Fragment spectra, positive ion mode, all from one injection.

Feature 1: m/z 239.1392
strong (>30%): 151.0393 [C8H7O3+ (loss of C4H12N2)]
medium (5-30%): 222.1130 [C12H16NO3+ (loss of NH3)] 239.1394 [C12H19N2O3+ precursor] 72.0812 [C4H10N+ (loss of C8H9NO3)] 120.9663
weak (<5%): 89.1075 141.0535 186.9688
Identity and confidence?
Ion C12H19N2O3+, likely [M+H]+ of C12H18N2O3; structure open. (p = 1.00). Elutes at 290 s.
Candidates for C12H18N2O3 [M+H]+, with the chance of each: COc1cc(C(=O)NCCCCN)ccc1O (in silico), p=0.21; other, p=0.79

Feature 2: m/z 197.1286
strong (>30%): 84.0446 [C4H6NO+ (loss of C6H11NO)] 86.0966 [C5H12N+ (loss of C5H5NO2)]
medium (5-30%): 129.0660 [C5H9N2O2+ (loss of C5H8)] 197.1288 [C10H17N2O2+ precursor] 87.0443 [C4H7O2+ (loss of C6H10N2)] 179.0821
weak (<5%): 151.0763 [C9H11O2+ (loss of CH6N2)] 70.0656 180.0657 169.1336 84.0808 137.0603 152.1072 119.0181
Annotation?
Composition C10H17N2O2+; not identified further. Likely class: Carboxylic acids and derivatives. May be an in-source fragment. (p = 0.93). Elutes at 204 s.

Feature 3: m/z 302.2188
strong (>30%): 302.2188 [C13H28N5O3+ precursor] 86.0967 [C5H12N+] 172.1084 [C7H14N3O2+ (loss of C6H14N2O)] 70.0656 [C4H8N+]
medium (5-30%): 130.0865 [C6H12NO2+ (loss of C7H16N4O)] 156.1135 [C7H14N3O+ (loss of C6H14N2O2)] 140.0345 [C6H6NO3+ (loss of C7H22N4)] 215.1396 [C10H19N2O3+ (loss of C3H9N3)] 157.0975 [C7H13N2O2+ (loss of C6H15N3O)] 285.1923 [C13H25N4O3+ (loss of NH3)] 189.1351 [C7H17N4O2+ (loss of C6H11NO)] 112.0872 [C5H10N3+ (loss of C8H18N2O3)] 72.0812 [C4H10N+] 185.0915 [C8H13N2O3+ (loss of C5H15N3)]
Best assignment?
Ion C13H28N5O3+, likely [M+H]+ of C13H27N5O3; structure open. Likely class: Carboxylic acids and derivatives. (p = 0.98). Elutes at 200 s.

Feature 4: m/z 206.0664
strong (>30%): 160.0609 [C6H10NO4+ (loss of CH2O2)] 142.0502 [C6H8NO3+ (loss of CH2O2 + H2O)] 74.0604 [C3H8NO+ (loss of C4H4O5)] 188.0558 [C7H10NO5+ (loss of H2O)] 114.0552 [C5H8NO2+ (loss of C2H4O4)]
medium (5-30%): 102.0552 [C4H8NO2+ (loss of C3H4O4)] 100.0395 [C4H6NO2+ (loss of C3H6O4)] 98.0602 [C5H8NO+ (loss of C2H4O5)] 81.0338 [C5H5O+ (loss of C2H7NO5)] 120.0658 [C4H10NO3+ (loss of C3H2O3)] 96.0445 [C5H6NO+ (loss of C2H6O5)] 84.0447 [C4H6NO+ (loss of C3H6O5)] 146.0451 [C5H8NO4+ (loss of C2H4O2)] 85.0287 [C4H5O2+ (loss of C3H7NO4)]
What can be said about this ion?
Ion C7H12NO6+, likely [M+H]+ of C7H11NO6; structure open. Likely class: Carboxylic acids and derivatives. (p = 0.99). Elutes at 265 s.
Candidates for C7H11NO6 [M+H]+, with the chance of each: CC(O)C(NC(=O)CC(=O)O)C(=O)O (in silico), p=0.19; 2-amino-4-(2-carboxyacetyl)oxybutanoic acid, NC(CCOC(=O)CC(=O)O)C(=O)O, p=0.06; other, p=0.75

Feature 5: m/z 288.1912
strong (>30%): 86.0967 [C5H12N+] 185.1653 [C10H21N2O+ (loss of C3H5NO3)] 72.0812 [C4H10N+]
medium (5-30%): 213.1603 [C11H21N2O2+ (loss of C2H5NO2)] 175.1081 [C7H15N2O3+ (loss of C6H11NO)] 70.0656 [C4H8N+]
weak (<5%): 130.0867 [C6H12NO2+ (loss of C7H14N2O2)] 175.1202 116.0708 228.0328 242.0598 189.1232 84.0812
Annotation?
Ion C13H26N3O4+, likely [M+H]+ of C13H25N3O4; structure open. Likely class: Polypeptides. (p = 1.00). Elutes at 198 s.
Candidates for C13H25N3O4 [M+H]+, with the chance of each: Ile-Val-Gly, CCC(C)C(N)C(=O)NC(C(=O)NCC(=O)O)C(C)C, p=0.43; Val-Ile-Gly, CCC(C)C(NC(=O)C(N)C(C)C)C(=O)NCC(=O)O, p=0.04; other, p=0.53

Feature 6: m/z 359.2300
strong (>30%): 86.0967 [C5H12N+] 129.1024 [C6H13N2O+] 84.0811 [C5H10N+] 147.0767 [C5H11N2O3+] 130.0501 [C5H8NO3+] 72.0812 [C4H10N+]
medium (5-30%): 199.1809 [C11H23N2O+ (loss of C5H8N2O4)] 185.1651 [C10H21N2O+ (loss of C6H10N2O4)] 84.0447 [C4H6NO+] 70.0656 [C4H8N+] 183.1494 [C10H19N2O+ (loss of C6H12N2O4)] 133.0610 [C4H9N2O3+] 227.1757 [C12H23N2O2+ (loss of C4H8N2O3)] 260.1609 [C11H22N3O4+ (loss of C5H9NO)]
What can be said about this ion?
Ion C16H31N4O5+, likely [M+H]+ of C16H30N4O5; structure open. Likely class: Polypeptides. (p = 0.96). Elutes at 249 s.

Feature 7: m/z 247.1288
strong (>30%): 86.0967 [C5H12N+ (loss of C5H7NO5)] 201.1237 [C9H17N2O3+ (loss of CH2O2)] 88.0395 [C3H6NO2+ (loss of C7H13NO3)] 132.1021 [C6H14NO2+ (loss of C4H5NO3)] 116.0708 [C5H10NO2+ (loss of C5H9NO3)]
medium (5-30%): 141.1024 [C7H13N2O+ (loss of C3H6O4)] 104.0530 166.0867 [C9H12NO2+ (loss of CH7NO3)] 212.0921 [C10H14NO4+ (loss of H2O + NH3)] 156.1022 [C8H14NO2+ (loss of C2H5NO3)] 187.1081 [C8H15N2O3+ (loss of C2H4O2)] 70.0656 [C4H8N+ (loss of C6H11NO5)] 110.0239 [C5H4NO2+ (loss of C5H15NO3)] 98.0239 [C4H4NO2+ (loss of C6H15NO3)]
What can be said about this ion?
Formula C10H18N2O5, ion [M+H]+. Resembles aspartylleucine (OC(=O)CC(N)C(=O)NC(CC(C)C)C(=O)O) but not peak for peak; possibly an isomer. Compound class: Organic acids and derivatives / Carboxylic acids and derivatives. Elutes at 227 s.

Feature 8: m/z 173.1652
strong (>30%): 156.1387 [C9H18NO+ (loss of NH3)] 72.0812 [C4H10N+ (loss of C5H11NO)] 128.0708
medium (5-30%): 173.1652 [C9H21N2O+ precursor] 85.0650 [C5H9O+ (loss of C4H12N2)] 82.0654 [C5H8N+ (loss of C4H13NO)] 143.0733 70.0655 [C4H8N+ (loss of C5H13NO)] 170.0604 114.0916 [C6H12NO+ (loss of C3H9N)] 144.0813 86.0966 [C5H12N+ (loss of C4H9NO)]
weak (<5%): 128.1072 [C7H14NO+ (loss of C2H7N)] 98.9844
Which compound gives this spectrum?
Ion C9H21N2O+, likely [M+H]+ of C9H20N2O; structure open. (p = 0.98). Elutes at 191 s.

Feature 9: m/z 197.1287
strong (>30%): 84.0447 [C4H6NO+ (loss of C6H11NO)] 86.0967 [C5H12N+ (loss of C5H5NO2)] 98.9844
medium (5-30%): 87.0443 [C4H7O2+ (loss of C6H10N2)] 197.1288 [C10H17N2O2+ precursor] 129.0660 [C5H9N2O2+ (loss of C5H8)] 152.1073 [C9H14NO+ (loss of CH3NO)] 111.0919 [C6H11N2+ (loss of C4H6O2)]
weak (<5%): 141.0659 [C6H9N2O2+ (loss of C4H8)] 96.0445 113.0714 137.0600 151.0751 172.9521
Best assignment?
Composition C10H17N2O2+; not identified further. Likely class: Carboxylic acids and derivatives. May be an in-source fragment. (p = 0.93). Elutes at 241 s.

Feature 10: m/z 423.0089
strong (>30%): 193.0023 [C2H11O6P2+] 174.9918 [C2H9O5P2+] 248.9922 [C4H11O8P2+ (loss of C6H6O6)] 177.0074 [C2H11O5P2+] 158.9968 [C2H9O4P2+]
medium (5-30%): 205.0024 [C3H11O6P2+] 404.9982 [C10H15O13P2+ (loss of H2O)] 161.0125 [C2H11O4P2+] 423.0089 [C10H17O14P2+ precursor] 267.0027 [C4H13O9P2+ (loss of C6H4O5)] 186.9917 [C3H9O5P2+] 349.0086 [C8H15O11P2+ (loss of C2H2O3)] 143.0018 [C2H9O3P2+] 230.9815 [C4H9O7P2+ (loss of C6H8O7)]
What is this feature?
Formula only (level 4): ion C10H17O14P2+; adduct uncertain. Elutes at 214 s.

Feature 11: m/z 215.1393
strong (>30%): 116.0708 [C5H10NO2+ (loss of C5H9NO)] 72.0812 [C4H10N+ (loss of C6H9NO3)]
medium (5-30%): 70.0656 [C4H8N+ (loss of C6H11NO3)] 215.1394 [C10H19N2O3+ precursor] 86.0967 [C5H12N+ (loss of C5H7NO3)]
weak (<5%): 84.0446 130.0502 187.1445 74.0604 173.0926 101.0712
Annotation?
Composition C10H19N2O3+; not identified further. Likely class: Carboxylic acids and derivatives. May be an in-source fragment. (p = 1.00). Elutes at 205 s.

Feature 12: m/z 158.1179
strong (>30%): 81.0702 [C6H9+ (loss of C2H7NO2)] 95.0857 [C7H11+ (loss of CH5NO2)] 123.0806 [C8H11O+ (loss of H2O + NH3)] 158.1179 [C8H16NO2+ precursor] 84.0447 [C4H6NO+ (loss of C4H10O)] 140.1072 [C8H14NO+ (loss of H2O)]
medium (5-30%): 112.0759 [C6H10NO+ (loss of C2H6O)] 96.0809 [C6H10N+ (loss of C2H6O2)] 79.0546 [C6H7+ (loss of C2H9NO2)] 99.0806 [C6H11O+ (loss of C2H5NO)] 98.0602 [C5H8NO+ (loss of C3H8O)]
weak (<5%): 140.0709 141.0912 [C8H13O2+ (loss of NH3)] 116.0709 [C5H10NO2+ (loss of C3H6)]
Identity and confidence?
Ion C8H16NO2+, likely [M+H]+ of C8H15NO2; structure open. (p = 0.78). Elutes at 214 s.

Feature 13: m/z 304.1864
strong (>30%): 86.0966 [C5H12N+] 191.1029 [C7H15N2O4+ (loss of C6H11NO)] 74.0604 [C3H8NO+] 187.1444 [C9H19N2O2+ (loss of C4H7NO3)]
medium (5-30%): 215.1396 [C10H19N2O3+ (loss of C3H7NO2)] 142.1229 [C8H16NO+ (loss of C5H10N2O4)] 113.0000 173.0923 [C7H13N2O3+ (loss of C6H13NO2)]
weak (<5%): 286.1758 152.1074 84.0447 201.0872 197.1281 90.0550
Identity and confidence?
Ion C13H26N3O5+, likely [M+H]+ of C13H25N3O5; structure open. Likely class: Polypeptides. (p = 0.97). Elutes at 284 s.
Candidates for C13H25N3O5 [M+H]+, with the chance of each: Ile-Thr-Ala, CCC(C)C(N)C(=O)NC(C(=O)NC(C)C(=O)O)C(C)O, p=0.45; Leu-Thr-Ala, CC(C)CC(N)C(=O)NC(C(=O)NC(C)C(=O)O)C(C)O, p=0.06; other, p=0.49

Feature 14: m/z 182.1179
strong (>30%): 137.0599 [C8H9O2+ (loss of C2H7N)] 133.0650 [C9H9O+ (loss of CH7NO)] 105.0700 [C8H9+ (loss of C2H7NO2)]
medium (5-30%): 182.1178 [C10H16NO2+ precursor] 165.0913 [C10H13O2+ (loss of NH3)]
weak (<5%): 136.0759 [C8H10NO+ (loss of C2H6O)] 122.0364 79.0545 164.0708 103.0543 109.0652 154.0862 91.0541
Annotation?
Composition C10H16NO2+; not identified further. Likely class: Phenols. (p = 1.00). Elutes at 258 s.

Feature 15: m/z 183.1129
strong (>30%): 151.0869 [C8H11N2O+ (loss of CH4O)] 183.1132 [C9H15N2O2+ precursor] 109.0762 [C6H9N2+ (loss of C3H6O2)]
medium (5-30%): 123.0918 [C7H11N2+ (loss of C2H4O2)] 137.0600 [C8H9O2+ (loss of CH6N2)] 85.0286 [C4H5O2+ (loss of C5H10N2)] 141.0549 123.0443 [C7H7O2+ (loss of C2H8N2)] 95.0493 [C6H7O+ (loss of C3H8N2O)] 165.1027 [C9H13N2O+ (loss of H2O)] 101.0235
weak (<5%): 165.0549 113.0236 138.0916 [C8H12NO+ (loss of CH3NO)]
Which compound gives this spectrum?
Composition C9H15N2O2+; not identified further. May be an in-source fragment. (p = 1.00). Elutes at 283 s.

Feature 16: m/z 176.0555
strong (>30%): 130.0501 [C5H8NO3+ (loss of CH2O2)] 88.0395 [C3H6NO2+ (loss of C3H4O3)]
medium (5-30%): 90.0551 [C3H8NO2+ (loss of C3H2O3)] 130.0222 87.0079 [C3H3O3+ (loss of C3H7NO2)] 140.0061 158.0450 [C6H8NO4+ (loss of H2O)] 112.0113 112.0394 [C5H6NO2+ (loss of CH2O2 + H2O)] 70.0009 102.0553 [C4H8NO2+ (loss of C2H2O3)]
weak (<5%): 176.0555 [C6H10NO5+ precursor] 70.0292 158.0819
Identity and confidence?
Composition C6H10NO5+; not identified further. Likely class: Carboxylic acids and derivatives. (p = 1.00). Elutes at 286 s.

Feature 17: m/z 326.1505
strong (>30%): 152.0709 [C8H10NO2+ (loss of C10H10N2O)] 326.1487 [C18H20N3O3+ precursor] 146.0604 [C9H8NO+ (loss of C9H12N2O2)] 150.0553 [C8H8NO2+ (loss of C10H12N2O)] 297.1234 [C17H17N2O3+ (loss of CH3N)] 160.0761 [C10H10NO+ (loss of C8H10N2O2)] 134.0603 [C8H8NO+ (loss of C10H12N2O2)] 309.1233 [C18H17N2O3+ (loss of NH3)] 175.0870 [C10H11N2O+ (loss of C8H9NO2)] 291.1128 [C18H15N2O2+ (loss of H2O + NH3)]
medium (5-30%): 265.0973 [C16H13N2O2+ (loss of C2H7NO)] 163.0870 [C9H11N2O+ (loss of C9H9NO2)] 279.1129 [C17H15N2O2+ (loss of CH5NO)] 70.0656 [C4H8N+]
Identity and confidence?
Ion C18H20N3O3+, likely [M+H]+ of C18H19N3O3; structure open. (p = 0.83). Elutes at 192 s.
Candidates for C18H19N3O3 [M+H]+, with the chance of each: Cc1ncc(CO)c(C=NCCc2c[nH]c3ccc(O)cc23)c1O, p=0.20; Cc1ncc(CO)c(C2NCCc3c2[nH]c2ccc(O)cc32)c1O (in silico), p=0.07; other, p=0.73

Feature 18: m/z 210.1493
strong (>30%): 121.0650 [C8H9O+ (loss of C4H11NO)]
medium (5-30%): 210.1492 [C12H20NO2+ precursor] 90.0915 [C4H12NO+ (loss of C8H8O)] 166.0479 93.0701 [C7H9+ (loss of C5H11NO2)] 164.1074 [C10H14NO+ (loss of C2H6O)] 72.0812 [C4H10N+ (loss of C8H10O2)]
weak (<5%): 205.9279 187.9168 106.0266 103.0544 91.0544 192.1017 192.1389
Annotation?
Composition C12H20NO2+; not identified further. (p = 0.92). Elutes at 243 s.

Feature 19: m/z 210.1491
strong (>30%): 121.0649 [C8H9O+ (loss of C4H11NO)]
medium (5-30%): 210.1491 [C12H20NO2+ precursor] 90.0915 [C4H12NO+ (loss of C8H8O)] 93.0700 [C7H9+ (loss of C5H11NO2)] 129.0183
weak (<5%): 72.0811 103.0544 157.0135 91.0543 147.0289 95.0492 139.0029 164.1074 124.0759
Which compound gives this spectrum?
Ion C12H20NO2+, likely [M+H]+ of C12H19NO2; structure open. (p = 0.85). Elutes at 284 s.

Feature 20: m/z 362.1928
strong (>30%): 86.0966 [C5H12N+] 187.1444 [C9H19N2O2+ (loss of C6H9NO5)] 215.1395 [C10H19N2O3+ (loss of C5H9NO4)] 120.0657 [C4H10NO3+] 74.0604 [C3H8NO+]
medium (5-30%): 84.0447 [C4H6NO+] 197.1287 [C10H17N2O2+ (loss of C5H11NO5)] 102.0551 [C4H8NO2+] 148.0607 [C5H10NO4+] 101.0711 [C4H9N2O+] 142.1229 [C8H16NO+] 129.0660 [C5H9N2O2+] 249.1080 [C9H17N2O6+ (loss of C6H11NO)] 130.0502 [C5H8NO3+]
Annotation?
Ion C15H28N3O7+, likely [M+H]+ of C15H27N3O7; structure open. Likely class: Polypeptides. (p = 0.98). Elutes at 201 s.
Candidates for C15H27N3O7 [M+H]+, with the chance of each: Leu-Thr-Glu, CC(C)CC(N)C(=O)NC(C(=O)NC(CCC(=O)O)C(=O)O)C(C)O, p=0.12; Ile-Thr-Glu, CCC(C)C(N)C(=O)NC(C(=O)NC(CCC(=O)O)C(=O)O)C(C)O, p=0.09; other, p=0.79

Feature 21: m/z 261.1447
strong (>30%): 84.0447 [C4H6NO+ (loss of C7H15NO4)] 162.0764 [C6H12NO4+ (loss of C5H9NO)] 72.0812 [C4H10N+ (loss of C7H11NO5)] 86.0966 [C5H12N+ (loss of C6H9NO5)] 197.1288 [C10H17N2O2+ (loss of CH2O2 + H2O)] 144.0658 [C6H10NO3+ (loss of C5H11NO2)] 132.1021 [C6H14NO2+ (loss of C5H7NO3)] 243.1345 [C11H19N2O4+ (loss of H2O)] 98.9843
medium (5-30%): 102.0552 [C4H8NO2+ (loss of C7H13NO3)] 261.1460 [C11H21N2O5+ precursor] 81.0338 [C5H5O+ (loss of C6H16N2O4)] 109.0287 [C6H5O2+ (loss of C5H16N2O3)] 129.0662 [C5H9N2O2+ (loss of C6H12O3)]
Identity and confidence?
Ion C11H21N2O5+, likely [M+H]+ of C11H20N2O5; structure open. Likely class: Carboxylic acids and derivatives. (p = 0.99). Elutes at 253 s.

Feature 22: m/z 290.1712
strong (>30%): 86.0967 [C5H12N+] 173.1289 [C8H17N2O2+ (loss of C4H7NO3)]
medium (5-30%): 143.1182 [C7H15N2O+ (loss of C5H9NO4)] 187.1445 [C9H19N2O2+ (loss of C3H5NO3)] 159.0769 [C6H11N2O3+ (loss of C6H13NO2)] 74.0605 [C3H8NO+] 120.0658 [C4H10NO3+ (loss of C8H14N2O2)] 272.1610 [C12H22N3O4+ (loss of H2O)] 171.1133 [C8H15N2O2+ (loss of C4H9NO3)] 201.1237 [C9H17N2O3+ (loss of C3H7NO2)] 101.0712 [C4H9N2O+ (loss of C8H15NO4)] 215.1397 [C10H19N2O3+ (loss of C2H5NO2)]
weak (<5%): 128.1071 [C7H14NO+ (loss of C5H10N2O4)] 156.1023 [C8H14NO2+ (loss of C4H10N2O3)]
Identity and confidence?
Ion C12H24N3O5+, likely [M+H]+ of C12H23N3O5; structure open. Likely class: Carboxylic acids and derivatives. (p = 0.96). Elutes at 194 s.
Candidates for C12H23N3O5 [M+H]+, with the chance of each: Leu-Ser-Ala, CC(C)CC(N)C(=O)NC(CO)C(=O)NC(C)C(=O)O, p=0.08; Ser-Leu-Ala, CC(C)CC(NC(=O)C(N)CO)C(=O)NC(C)C(=O)O, p=0.07; Gly-Leu-Thr, CC(C)CC(NC(=O)CN)C(=O)NC(C(=O)O)C(C)O, p=0.06; other, p=0.79

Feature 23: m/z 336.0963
strong (>30%): 93.0548 [C3H9O3+] 75.0444 [C3H7O2+] 191.0011 [C6H7O5S+ (loss of C3H15NO5)]
medium (5-30%): 104.0530 109.0286 [C6H5O2+] 127.0393 [C6H7O3+] 209.0118 [C6H9O6S+ (loss of C3H13NO4)] 110.0364 [C6H6O2+•] 85.0286 [C4H5O2+] 81.0338 [C5H5O+] 99.0442 [C5H7O2+] 265.0381 [C9H13O7S+ (loss of H9NO3)] 70.0655 207.0808
Annotation?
Composition C9H22NO10S+; not identified further. Likely class: Glycerolipids. (p = 0.97). Elutes at 267 s.

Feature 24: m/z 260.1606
strong (>30%): 242.1504 [C11H20N3O3+ (loss of H2O)] 86.0967 [C5H12N+ (loss of C6H10N2O4)] 84.0447 [C4H6NO+ (loss of C7H16N2O3)] 83.0607 [C4H7N2+ (loss of C7H15NO4)] 197.1288 [C10H17N2O2+ (loss of CH5NO2)] 132.1022 [C6H14NO2+ (loss of C5H8N2O2)] 243.1344 [C11H19N2O4+ (loss of NH3)]
medium (5-30%): 196.1449 [C10H18N3O+ (loss of CH2O2 + H2O)] 143.1181 [C7H15N2O+ (loss of C4H7NO3)] 101.0712 [C4H9N2O+ (loss of C7H13NO3)] 129.0661 [C5H9N2O2+ (loss of C6H13NO2)]
weak (<5%): 225.1240 [C11H17N2O3+ (loss of H2O + NH3)] 141.0661 [C6H9N2O2+ (loss of C5H13NO2)] 84.0811
Annotation?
Ion C11H22N3O4+, likely [M+H]+ of C11H21N3O4; structure open. Likely class: Carboxylic acids and derivatives. (p = 0.99). Elutes at 199 s.
Candidates for C11H21N3O4 [M+H]+, with the chance of each: Gln-Ile, CCC(C)C(NC(=O)C(N)CCC(N)=O)C(=O)O, p=0.10; Gln-Leu, CC(C)CC(NC(=O)C(N)CCC(N)=O)C(=O)O, p=0.06; other, p=0.84

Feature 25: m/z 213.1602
strong (>30%): 86.0967 [C5H12N+ (loss of C6H9NO2)] 195.1132 163.0870 135.0919 [C8H11N2+ (loss of C3H10O2)] 72.0812 [C4H10N+ (loss of C7H11NO2)]
medium (5-30%): 121.0762 185.1652 [C10H21N2O+ (loss of CO)] 84.0811 [C5H10N+ (loss of C6H11NO2)]
weak (<5%): 126.0552 [C6H8NO2+ (loss of C5H13N)] 70.0656 171.0768 167.1181 82.0654 168.0656
Which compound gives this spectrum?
Composition C11H21N2O2+; not identified further. Likely class: Carboxylic acids and derivatives. (p = 0.90). Elutes at 193 s.

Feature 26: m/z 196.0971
strong (>30%): 136.0759 [C8H10NO+ tyrosine immonium] 137.0599 [C8H9O2+ (loss of C2H5NO)]
medium (5-30%): 119.0493 [C8H7O+ (loss of C2H7NO2)] 179.0706 [C10H11O3+ (loss of NH3)] 91.0544 [C7H7+ benzyl/tropylium] 196.0971 [C10H14NO3+ precursor] 147.0443 [C9H7O2+ (loss of CH7NO)] 172.9527 150.0916
weak (<5%): 178.0865 168.1022 190.9642 122.0603 94.0653
Identity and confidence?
[M+H]+, C10H13NO3, COC(=O)C(N)Cc1ccc(O)cc1, Tyrosine methyl ester [level 2]. (Organic acids and derivatives > Carboxylic acids and derivatives). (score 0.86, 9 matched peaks). Elutes at 264 s.

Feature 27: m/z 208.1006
strong (>30%): 105.0007 [C3H5O2S+ (loss of C5H13NO)] 121.0650 [C8H9O+ (loss of H9NO2S)] 191.0740 [C8H15O3S+ (loss of NH3)] 87.0807 [C5H11O+ (loss of C3H7NO2S)] 86.9901 [C3H3OS+ (loss of C5H15NO2)] 208.0970
medium (5-30%): 190.0865 180.0661 162.0916 119.0529 [C5H11OS+ (loss of C3H7NO2)] 190.1073 149.0599 134.0601 180.1016
Annotation?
Composition C8H18NO3S+; not identified further. Likely class: Carboxylic acids and derivatives. (p = 0.99). Elutes at 211 s.

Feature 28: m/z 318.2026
strong (>30%): 86.0967 [C5H12N+] 185.1652 [C10H21N2O+ (loss of C4H7NO4)] 72.0812 [C4H10N+]
medium (5-30%): 143.1182 [C7H15N2O+ (loss of C7H13NO4)] 148.0607 [C5H10NO4+ (loss of C9H18N2O)] 213.1602 [C11H21N2O2+ (loss of C3H7NO3)] 84.0446 [C4H6NO+] 197.1289 [C10H17N2O2+ (loss of C4H11NO3)] 130.0501 [C5H8NO3+ (loss of C9H20N2O2)] 205.0824 [C7H13N2O5+ (loss of C7H15N)] 171.1131 [C8H15N2O2+ (loss of C6H13NO3)] 102.0551 [C4H8NO2+]
weak (<5%): 157.1427 215.1396
What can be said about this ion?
Ion C14H28N3O5+, likely [M+H]+ of C14H27N3O5; structure open. Likely class: Polypeptides. (p = 0.97). Elutes at 219 s.
Candidates for C14H27N3O5 [M+H]+, with the chance of each: Val-Ile-Ser, CCC(C)C(NC(=O)C(N)C(C)C)C(=O)NC(CO)C(=O)O, p=0.13; Val-Leu-Ser, CC(C)CC(NC(=O)C(N)C(C)C)C(=O)NC(CO)C(=O)O, p=0.06; Ile-Val-Ser, CCC(C)C(N)C(=O)NC(C(=O)NC(CO)C(=O)O)C(C)C, p=0.06; Leu-Val-Ser, CC(C)CC(N)C(=O)NC(C(=O)NC(CO)C(=O)O)C(C)C, p=0.03; other, p=0.72

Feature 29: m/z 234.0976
strong (>30%): 86.0602 [C4H8NO+ (loss of C5H8O5)]
medium (5-30%): 85.0286 [C4H5O2+ (loss of C5H11NO4)] 104.0707 [C4H10NO2+ (loss of C5H6O4)] 87.0442 [C4H7O2+ (loss of C5H9NO4)] 188.0920 [C8H14NO4+ (loss of CH2O2)] 86.0966 [C5H12N+ (loss of C4H4O6)] 170.0815 [C8H12NO3+ (loss of CH2O2 + H2O)] 234.0954 [C9H16NO6+ precursor]
weak (<5%): 198.0763 124.0759 87.0999 131.0341 152.0710 188.0111
Best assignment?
Ion C9H16NO6+, likely [M+H]+ of C9H15NO6; structure open. Likely class: Carboxylic acids and derivatives. (p = 0.99). Elutes at 273 s.
Candidates for C9H15NO6 [M+H]+, with the chance of each: O=C(O)CCCNC(=O)CCC(O)C(=O)O (in silico), p=0.14; O=C(O)CCCNC(=O)C(O)CCC(=O)O (in silico), p=0.03; other, p=0.83

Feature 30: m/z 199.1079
strong (>30%): 163.0870 [C9H11N2O+ (loss of 2 H2O)] 181.0975 [C9H13N2O2+ (loss of H2O)] 199.1080 [C9H15N2O3+ precursor] 135.0919 [C8H11N2+ (loss of CH2O2 + H2O)] 134.0841 [C8H10N2+•]
medium (5-30%): 151.0870 [C8H11N2O+ (loss of CH4O2)] 133.0762 [C8H9N2+ (loss of CH6O3)] 95.0494 [C6H7O+ (loss of C3H8N2O2)] 153.1023 [C8H13N2O+ (loss of CH2O2)] 121.0763 [C7H9N2+ (loss of C2H6O3)] 152.0947 74.0968 [C4H12N+ (loss of C5H3NO3)] 81.0702 [C6H9+ (loss of C3H6N2O3)] 145.0764 [C9H9N2+ (loss of 3 H2O)]
Best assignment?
Ion C9H15N2O3+, likely [M+H]+ of C9H14N2O3; structure open. Likely class: Diazines. (p = 0.94). Elutes at 224 s.
Candidates for C9H14N2O3 [M+H]+, with the chance of each: 2-Methyl-3-(2',3',4'-trihydroxybutyl)pyrazine, Cc1nccnc1CC(O)C(O)CO, p=0.26; 4-(6-methylpyrazin-2-yl)butane-1,2,3-triol, Cc1cncc(CC(O)C(O)CO)n1, p=0.22; other, p=0.52

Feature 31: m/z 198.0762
strong (>30%): 180.0659 [C9H10NO3+ (loss of H2O)]
medium (5-30%): 198.0764 [C9H12NO4+ precursor] 136.0760 [C8H10NO+ (loss of CH2O3)] 92.0497 [C6H6N+ (loss of C3H6O4)] 154.0502 [C7H8NO3+ (loss of C2H4O)] 162.0553 [C9H8NO2+ (loss of 2 H2O)] 91.0544 [C7H7+ (loss of C2H5NO4)]
weak (<5%): 152.0708 [C8H10NO2+ (loss of CH2O2)] 118.0653 [C8H8N+ (loss of CH4O4)] 134.0603 153.0424 110.0603 136.0398 84.0447
What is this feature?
Ion C9H12NO4+, likely [M+H]+ of C9H11NO4; structure open. Likely class: Benzene and substituted derivatives. (p = 0.99). Elutes at 211 s.
Candidates for C9H11NO4 [M+H]+, with the chance of each: O=C(O)c1ccc(O)c(NCCO)c1 (in silico), p=0.16; other, p=0.84

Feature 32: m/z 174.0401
strong (>30%): 174.0402 [C6H8NO5+ precursor] 128.0344 [C5H6NO3+ (loss of CH2O2)] 146.0450 [C5H8NO4+ (loss of CO)] 86.0239 [C3H4NO2+ (loss of C3H4O3)]
medium (5-30%): 100.0395 [C4H6NO2+ (loss of C2H2O3)] 110.0239 [C5H4NO2+ (loss of CH2O2 + H2O)] 84.0446 [C4H6NO+ (loss of C2H2O4)] 156.1023 88.0395 [C3H6NO2+ (loss of C3H2O3)] 87.0442 [C4H7O2+ (loss of C2HNO3)] 86.0603 [C4H8NO+ (loss of C2O4)] 138.0916 88.0759 128.0708
What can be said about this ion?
Composition C6H8NO5+; not identified further. (p = 1.00). Elutes at 256 s.
Candidates for C6H9NO6 [M+H-H2O]+, with the chance of each: 2-amino-3-(2-carboxyacetyl)oxypropanoic acid, NC(COC(=O)CC(=O)O)C(=O)O, p=0.26; O=C(O)CC(=O)NC(CO)C(=O)O (in silico), p=0.07; other, p=0.67

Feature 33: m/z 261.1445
strong (>30%): 86.0967 [C5H12N+ (loss of C6H9NO5)] 84.0447 [C4H6NO+ (loss of C7H15NO4)] 197.1288 [C10H17N2O2+ (loss of CH2O2 + H2O)] 132.1021 [C6H14NO2+ (loss of C5H7NO3)] 243.1343 [C11H19N2O4+ (loss of H2O)]
medium (5-30%): 102.0552 [C4H8NO2+ (loss of C7H13NO3)] 72.0812 [C4H10N+ (loss of C7H11NO5)] 162.0764 [C6H12NO4+ (loss of C5H9NO)] 98.9844 144.0657 [C6H10NO3+ (loss of C5H11NO2)] 129.0662 [C5H9N2O2+ (loss of C6H12O3)] 225.1236 [C11H17N2O3+ (loss of 2 H2O)] 81.0338 [C5H5O+ (loss of C6H16N2O4)]
weak (<5%): 141.0661 [C6H9N2O2+ (loss of C5H12O3)]
Annotation?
Ion C11H21N2O5+, likely [M+H]+ of C11H20N2O5; structure open. Likely class: Carboxylic acids and derivatives. (p = 0.96). Elutes at 218 s.
Candidates for C11H20N2O5 [M+H]+, with the chance of each: glutamylisoleucine, CCC(C)C(NC(=O)C(N)CCC(=O)O)C(=O)O, p=0.43; Glu-Leu, CC(C)CC(NC(=O)C(N)CCC(=O)O)C(=O)O, p=0.03; gamma-Glu-Ile, CCC(C)C(NC(=O)CCC(N)C(=O)O)C(=O)O, p=0.03; other, p=0.51

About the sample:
Organism or sample type: Solanum lycopersicum
Mass spectrometer: Q Exactive
Method: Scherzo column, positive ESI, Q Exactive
Extract: methanol-water (1:1)
Material: Endocarp
Dataset: Tomato Endophyte Positive Mode
